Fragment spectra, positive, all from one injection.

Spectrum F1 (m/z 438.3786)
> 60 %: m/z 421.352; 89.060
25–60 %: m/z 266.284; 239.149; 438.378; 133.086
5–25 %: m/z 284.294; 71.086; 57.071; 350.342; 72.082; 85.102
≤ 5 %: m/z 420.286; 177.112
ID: Ion C23H52NO6+, likely [M+NH4]+ of C23H48O6; structure open. Elutes at 11.8 min.
Annotated peaks: m/z 57.071 C4H9+; m/z 71.086 C5H11+; m/z 85.102 C6H13+; m/z 421.352 C23H49O6+; m/z 438.378 precursor
Ranked candidates for C23H48O6 [M+NH4]+: 2-[2-[2-[2-(2-tridecoxyethoxy)ethoxy]ethoxy]ethoxy]ethanol, CCCCCCCCCCCCCOCCOCCOCCOCCOCCO: 15%; CCCCCCCCCCCC(C)OCCOCCOCCOCCOCCO (in silico): 8%; CC(C)CC(C)CCCC(C)CCOCCOCCOCCOCCOCCO: 3%; not listed: 74%

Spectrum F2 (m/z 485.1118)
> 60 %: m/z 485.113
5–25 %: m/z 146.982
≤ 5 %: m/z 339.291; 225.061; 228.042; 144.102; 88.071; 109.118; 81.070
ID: The ion is C23H21F3N2NaO3S+. Another ion of the same compound would help confirm this. Elutes at 11.4 min.
Annotated peaks: m/z 81.070 C6H9+; m/z 144.102 C7H14NO2+; m/z 146.982 C4N2NaO3+; m/z 225.061 C9H9F3N2Na+; m/z 485.113 precursor

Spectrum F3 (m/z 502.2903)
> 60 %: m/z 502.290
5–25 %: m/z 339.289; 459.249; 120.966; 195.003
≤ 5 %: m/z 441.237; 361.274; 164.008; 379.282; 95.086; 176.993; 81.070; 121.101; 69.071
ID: Ion C23H46NNaO7P+, likely [M+Na]+ of C23H46NO7P; structure open. Class: Glycerophospholipids. Elutes at 11.6 min.
Annotated peaks: m/z 69.071 C5H9+; m/z 81.070 C6H9+; m/z 95.086 C7H11+; m/z 121.101 C9H13+; m/z 164.008 C2H8NNaO4P+; m/z 176.993 C3H7NaO5P+; m/z 361.274 C21H38NaO3+; m/z 459.249 C21H41NaO7P+; m/z 502.290 precursor

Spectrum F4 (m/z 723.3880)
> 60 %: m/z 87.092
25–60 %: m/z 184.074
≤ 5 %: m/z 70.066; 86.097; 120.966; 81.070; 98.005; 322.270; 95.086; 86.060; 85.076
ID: No annotation. Elutes at 12.0 min.

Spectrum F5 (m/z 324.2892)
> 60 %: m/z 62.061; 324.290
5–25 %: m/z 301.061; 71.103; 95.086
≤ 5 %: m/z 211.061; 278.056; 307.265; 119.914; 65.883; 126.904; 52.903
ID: N-acylethanolamine; NAE 18:2; C20H37NO2; [M+H]+. Elutes at 11.5 min.
Annotated peaks: m/z 62.061 C2H8NO+; m/z 95.086 C7H11+; m/z 324.290 precursor

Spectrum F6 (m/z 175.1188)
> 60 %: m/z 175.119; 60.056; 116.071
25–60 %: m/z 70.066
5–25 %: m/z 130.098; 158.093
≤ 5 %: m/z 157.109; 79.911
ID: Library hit: Arginine; C6H14N4O2; [M+H]+; N=C(N)NCCCC(N)C(=O)O. Elutes at 12.1 min.
Annotated peaks: m/z 70.066 C4H8N+; m/z 116.071 C5H10NO2+; m/z 130.098 C5H12N3O+; m/z 157.109 C6H13N4O+; m/z 158.093 C6H12N3O2+; m/z 175.119 precursor

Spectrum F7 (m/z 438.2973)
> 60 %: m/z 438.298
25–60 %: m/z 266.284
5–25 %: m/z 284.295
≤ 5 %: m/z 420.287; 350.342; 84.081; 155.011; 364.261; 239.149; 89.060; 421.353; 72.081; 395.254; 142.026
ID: [M+H]+ of LPE O-16:1, C21H44NO6P; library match, given at the level the spectrum supports. Elutes at 12.0 min.
Annotated peaks: m/z 84.081 C5H10N+; m/z 142.026 C2H9NO4P+; m/z 155.011 C3H8O5P+; m/z 266.284 C18H36N+; m/z 420.287 C21H43NO5P+; m/z 438.298 precursor

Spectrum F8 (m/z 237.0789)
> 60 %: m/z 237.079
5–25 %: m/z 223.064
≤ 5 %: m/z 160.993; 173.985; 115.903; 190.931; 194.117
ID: Unknown. Elutes at 11.7 min.

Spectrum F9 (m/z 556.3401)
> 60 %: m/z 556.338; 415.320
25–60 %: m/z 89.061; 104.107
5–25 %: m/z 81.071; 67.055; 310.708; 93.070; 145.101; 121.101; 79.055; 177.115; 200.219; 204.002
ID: Precursor ion composition C29H51NO7P+; no structure assigned. Elutes at 11.9 min.
Annotated peaks: m/z 67.055 C5H7+; m/z 79.055 C6H7+; m/z 81.071 C6H9+; m/z 93.070 C7H9+; m/z 104.107 C5H14NO+; m/z 121.101 C9H13+; m/z 145.101 C11H13+; m/z 556.338 precursor

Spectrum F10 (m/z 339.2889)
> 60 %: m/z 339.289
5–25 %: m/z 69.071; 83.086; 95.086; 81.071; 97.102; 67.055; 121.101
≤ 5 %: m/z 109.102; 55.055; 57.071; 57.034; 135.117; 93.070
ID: The ion is C21H39O3+. Class: Glycerolipids. Elutes at 11.6 min.
Annotated peaks: m/z 55.055 C4H7+; m/z 57.034 C3H5O+; m/z 57.071 C4H9+; m/z 67.055 C5H7+; m/z 69.071 C5H9+; m/z 81.071 C6H9+; m/z 83.086 C6H11+; m/z 93.070 C7H9+; m/z 95.086 C7H11+; m/z 97.102 C7H13+; m/z 109.102 C8H13+; m/z 121.101 C9H13+; m/z 135.117 C10H15+; m/z 339.289 precursor

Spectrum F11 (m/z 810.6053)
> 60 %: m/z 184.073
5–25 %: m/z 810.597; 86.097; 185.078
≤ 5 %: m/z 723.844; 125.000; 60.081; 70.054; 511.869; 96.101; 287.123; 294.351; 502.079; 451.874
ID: Ion C46H85NO8P+, likely [M+H]+ of C46H84NO8P; structure open. Class: Glycerophospholipids. Elutes at 11.8 min.
Annotated peaks: m/z 86.097 C5H12N+; m/z 810.597 precursor

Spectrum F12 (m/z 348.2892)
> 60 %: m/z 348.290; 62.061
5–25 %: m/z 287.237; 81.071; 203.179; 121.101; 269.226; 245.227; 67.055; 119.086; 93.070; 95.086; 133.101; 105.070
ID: [M+H]+ of NAE 20:4, C22H37NO2 (rule-based lipid annotation). Elutes at 11.4 min.
Annotated peaks: m/z 62.061 C2H8NO+; m/z 67.055 C5H7+; m/z 81.071 C6H9+; m/z 93.070 C7H9+; m/z 95.086 C7H11+; m/z 105.070 C8H9+; m/z 119.086 C9H11+; m/z 121.101 C9H13+; m/z 133.101 C10H13+; m/z 203.179 C15H23+; m/z 245.227 C18H29+; m/z 348.290 precursor

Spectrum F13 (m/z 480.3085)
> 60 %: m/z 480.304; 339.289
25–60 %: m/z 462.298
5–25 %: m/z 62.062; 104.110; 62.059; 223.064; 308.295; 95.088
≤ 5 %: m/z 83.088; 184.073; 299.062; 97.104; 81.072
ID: The ion is best explained as C23H47NO7P+. Elutes at 11.5 min.
Annotated peaks: m/z 339.289 C21H39O3+

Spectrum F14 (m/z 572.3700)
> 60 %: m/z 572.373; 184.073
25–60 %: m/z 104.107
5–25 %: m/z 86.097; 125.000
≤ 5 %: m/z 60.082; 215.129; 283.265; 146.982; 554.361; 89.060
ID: [M+H]+ of LPC 22:4, C30H54NO7P. Elutes at 11.4 min.
Annotated peaks: m/z 60.082 C3H10N+; m/z 86.097 C5H12N+; m/z 104.107 C5H14NO+; m/z 125.000 C2H6O4P+; m/z 572.373 precursor

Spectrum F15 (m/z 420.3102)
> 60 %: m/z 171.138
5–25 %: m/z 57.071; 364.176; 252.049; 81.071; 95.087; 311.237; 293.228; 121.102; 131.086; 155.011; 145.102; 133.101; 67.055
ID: The ion is C25H42NO4+. Elutes at 11.6 min.
Annotated peaks: m/z 57.071 C4H9+; m/z 67.055 C5H7+; m/z 81.071 C6H9+; m/z 95.087 C7H11+; m/z 121.102 C9H13+; m/z 131.086 C10H11+; m/z 133.101 C10H13+; m/z 145.102 C11H13+; m/z 171.138 C10H19O2+; m/z 293.228 C22H29+; m/z 311.237 C22H31O+

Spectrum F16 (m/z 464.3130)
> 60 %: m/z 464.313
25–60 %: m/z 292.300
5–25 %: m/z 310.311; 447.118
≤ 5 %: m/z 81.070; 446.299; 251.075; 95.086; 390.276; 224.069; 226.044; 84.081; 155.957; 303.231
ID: C23H46NO6P, [M+H]+: LPE O-18:2 or an isomer (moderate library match). Elutes at 11.9 min.
Annotated peaks: m/z 81.070 C6H9+; m/z 84.081 C5H10N+; m/z 95.086 C7H11+; m/z 292.300 C20H38N+; m/z 310.311 C20H40NO+; m/z 464.313 precursor

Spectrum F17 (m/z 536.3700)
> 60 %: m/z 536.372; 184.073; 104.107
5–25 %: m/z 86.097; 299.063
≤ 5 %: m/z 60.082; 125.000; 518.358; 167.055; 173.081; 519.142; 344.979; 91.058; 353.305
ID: lysophosphatidylcholine; LPC 19:1; C27H54NO7P; [M+H]+. Elutes at 12.0 min.
Annotated peaks: m/z 60.082 C3H10N+; m/z 86.097 C5H12N+; m/z 104.107 C5H14NO+; m/z 125.000 C2H6O4P+; m/z 536.372 precursor

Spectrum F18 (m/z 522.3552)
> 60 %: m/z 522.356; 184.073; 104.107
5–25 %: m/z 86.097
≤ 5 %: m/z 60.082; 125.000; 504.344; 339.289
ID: lysophosphatidylcholine; LPC 18:1; C26H52NO7P; [M+H]+. Elutes at 11.6 min.
Annotated peaks: m/z 60.082 C3H10N+; m/z 86.097 C5H12N+; m/z 104.107 C5H14NO+; m/z 125.000 C2H6O4P+; m/z 522.356 precursor

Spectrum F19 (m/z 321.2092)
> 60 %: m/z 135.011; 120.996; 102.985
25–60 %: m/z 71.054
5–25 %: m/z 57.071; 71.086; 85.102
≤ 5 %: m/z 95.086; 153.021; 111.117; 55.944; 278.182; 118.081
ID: Ion C16H33O4S+, likely [M+H]+ of C16H32O4S; structure open. Elutes at 11.8 min.
Annotated peaks: m/z 57.071 C4H9+; m/z 71.086 C5H11+; m/z 85.102 C6H13+; m/z 102.985 C3H3O2S+; m/z 120.996 C3H5O3S+; m/z 135.011 C4H7O3S+
Ranked candidates for C16H32O4S [M+H]+: CCCCCCCCCCCCS(=O)(=O)CCC(=O)OC (in silico): 14%; not listed: 86%

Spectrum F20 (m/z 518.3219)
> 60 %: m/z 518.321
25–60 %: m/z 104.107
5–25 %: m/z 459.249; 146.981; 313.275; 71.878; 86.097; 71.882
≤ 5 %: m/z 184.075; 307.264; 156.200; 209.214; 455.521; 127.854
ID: [M+Na]+ of LPC 16:0, C24H50NO7P. Elutes at 12.2 min.
Annotated peaks: m/z 86.097 C5H12N+; m/z 104.107 C5H14NO+; m/z 146.981 C2H5NaO4P+; m/z 307.264 C20H35O2+; m/z 313.275 C19H37O3+; m/z 459.249 C21H41NaO7P+; m/z 518.321 precursor

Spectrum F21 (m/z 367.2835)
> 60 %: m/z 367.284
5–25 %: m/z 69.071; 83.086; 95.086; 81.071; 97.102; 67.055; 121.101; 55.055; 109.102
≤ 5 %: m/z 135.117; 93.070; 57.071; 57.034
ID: The ion is C22H39O4+. Elutes at 11.6 min.
Annotated peaks: m/z 55.055 C4H7+; m/z 57.034 C3H5O+; m/z 57.071 C4H9+; m/z 67.055 C5H7+; m/z 69.071 C5H9+; m/z 81.071 C6H9+; m/z 83.086 C6H11+; m/z 93.070 C7H9+; m/z 95.086 C7H11+; m/z 97.102 C7H13+; m/z 109.102 C8H13+; m/z 121.101 C9H13+; m/z 135.117 C10H15+; m/z 367.284 precursor

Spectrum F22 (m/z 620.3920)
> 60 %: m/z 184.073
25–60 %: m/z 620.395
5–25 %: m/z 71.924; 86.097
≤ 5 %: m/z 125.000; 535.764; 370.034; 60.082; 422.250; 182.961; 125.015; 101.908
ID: The ion is C31H59NO9P+. Elutes at 11.5 min.
Annotated peaks: m/z 86.097 C5H12N+; m/z 620.395 precursor

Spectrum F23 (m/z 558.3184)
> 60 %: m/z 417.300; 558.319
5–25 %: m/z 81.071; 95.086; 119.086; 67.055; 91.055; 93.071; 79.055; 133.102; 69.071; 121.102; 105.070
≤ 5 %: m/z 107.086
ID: The ion is C28H49NO8P+. Elutes at 11.5 min.
Annotated peaks: m/z 67.055 C5H7+; m/z 69.071 C5H9+; m/z 79.055 C6H7+; m/z 81.071 C6H9+; m/z 91.055 C7H7+; m/z 93.071 C7H9+; m/z 95.086 C7H11+; m/z 105.070 C8H9+; m/z 107.086 C8H11+; m/z 119.086 C9H11+; m/z 121.102 C9H13+; m/z 133.102 C10H13+; m/z 417.300 C26H41O4+; m/z 558.319 precursor

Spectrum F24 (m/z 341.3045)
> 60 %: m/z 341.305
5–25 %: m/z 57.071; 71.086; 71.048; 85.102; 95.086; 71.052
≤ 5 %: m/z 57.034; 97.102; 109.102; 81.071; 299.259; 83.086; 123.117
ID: The ion is C21H41O3+. Possibly formed in the source. Elutes at 11.8 min.
Annotated peaks: m/z 57.034 C3H5O+; m/z 57.071 C4H9+; m/z 71.086 C5H11+; m/z 81.071 C6H9+; m/z 83.086 C6H11+; m/z 85.102 C6H13+; m/z 95.086 C7H11+; m/z 97.102 C7H13+; m/z 109.102 C8H13+; m/z 123.117 C9H15+; m/z 299.259 C18H35O3+; m/z 341.305 precursor

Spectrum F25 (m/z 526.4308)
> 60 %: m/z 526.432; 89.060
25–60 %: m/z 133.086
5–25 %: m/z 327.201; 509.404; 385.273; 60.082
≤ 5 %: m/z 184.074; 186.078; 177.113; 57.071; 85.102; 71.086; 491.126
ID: Ion C27H60NO8+, likely [M+NH4]+ of C27H56O8; structure open. Elutes at 11.4 min.
Annotated peaks: m/z 57.071 C4H9+; m/z 71.086 C5H11+; m/z 85.102 C6H13+; m/z 327.201 C14H31O8+; m/z 526.432 precursor
Ranked candidates for C27H56O8 [M+NH4]+: CCCCCCCCCCCCCOCCOCCOCCOCCOCCOCCOCCO: 19%; CCCCCCCCCCCC(C)OCCOCCOCCOCCOCCOCCOCCO (in silico): 10%; not listed: 71%

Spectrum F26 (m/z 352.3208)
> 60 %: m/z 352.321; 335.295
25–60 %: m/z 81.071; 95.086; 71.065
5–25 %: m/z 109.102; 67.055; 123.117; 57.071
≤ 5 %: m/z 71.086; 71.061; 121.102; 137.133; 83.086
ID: The ion is C22H42NO2+. Elutes at 11.6 min.
Annotated peaks: m/z 57.071 C4H9+; m/z 67.055 C5H7+; m/z 71.086 C5H11+; m/z 81.071 C6H9+; m/z 83.086 C6H11+; m/z 95.086 C7H11+; m/z 109.102 C8H13+; m/z 121.102 C9H13+; m/z 123.117 C9H15+; m/z 137.133 C10H17+; m/z 335.295 C22H39O2+; m/z 352.321 precursor

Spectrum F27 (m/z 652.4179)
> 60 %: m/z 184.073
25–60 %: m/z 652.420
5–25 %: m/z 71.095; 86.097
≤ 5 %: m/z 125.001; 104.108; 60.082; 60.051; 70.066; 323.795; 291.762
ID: The ion is C32H63NO10P+. Elutes at 11.6 min.
Annotated peaks: m/z 86.097 C5H12N+; m/z 125.001 C2H6O4P+; m/z 652.420 precursor

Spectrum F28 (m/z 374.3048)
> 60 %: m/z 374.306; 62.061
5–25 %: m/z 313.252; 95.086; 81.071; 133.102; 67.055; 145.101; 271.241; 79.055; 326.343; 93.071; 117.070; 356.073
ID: Level 3: NAE 22:5 | C24H39NO2 | [M+H]+. Elutes at 12.2 min.
Annotated peaks: m/z 62.061 C2H8NO+; m/z 67.055 C5H7+; m/z 79.055 C6H7+; m/z 81.071 C6H9+; m/z 93.071 C7H9+; m/z 95.086 C7H11+; m/z 117.070 C9H9+; m/z 133.102 C10H13+; m/z 145.101 C11H13+; m/z 374.306 precursor

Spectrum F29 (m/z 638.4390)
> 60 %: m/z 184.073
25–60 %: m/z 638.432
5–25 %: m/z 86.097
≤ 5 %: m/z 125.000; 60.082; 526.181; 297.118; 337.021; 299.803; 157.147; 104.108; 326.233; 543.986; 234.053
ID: The ion is C32H65NO9P+. Elutes at 11.8 min.
Annotated peaks: m/z 86.097 C5H12N+

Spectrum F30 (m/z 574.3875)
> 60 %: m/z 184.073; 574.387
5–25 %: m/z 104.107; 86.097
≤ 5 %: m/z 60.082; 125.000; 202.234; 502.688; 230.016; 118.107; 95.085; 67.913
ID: LPC 22:3, C30H56NO7P, [M+H]+; lysophosphatidylcholine by its class-specific fragments. Elutes at 12.1 min.
Annotated peaks: m/z 86.097 C5H12N+; m/z 104.107 C5H14NO+; m/z 574.387 precursor

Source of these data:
Source: Mus musculus
Instrument: Q Exactive
Material: whole brain
Method: reverse phase LC, Q Exactive, positive mode
Genotype: wild type
Extract: chloroform lipid extract, 3x diluted
Title: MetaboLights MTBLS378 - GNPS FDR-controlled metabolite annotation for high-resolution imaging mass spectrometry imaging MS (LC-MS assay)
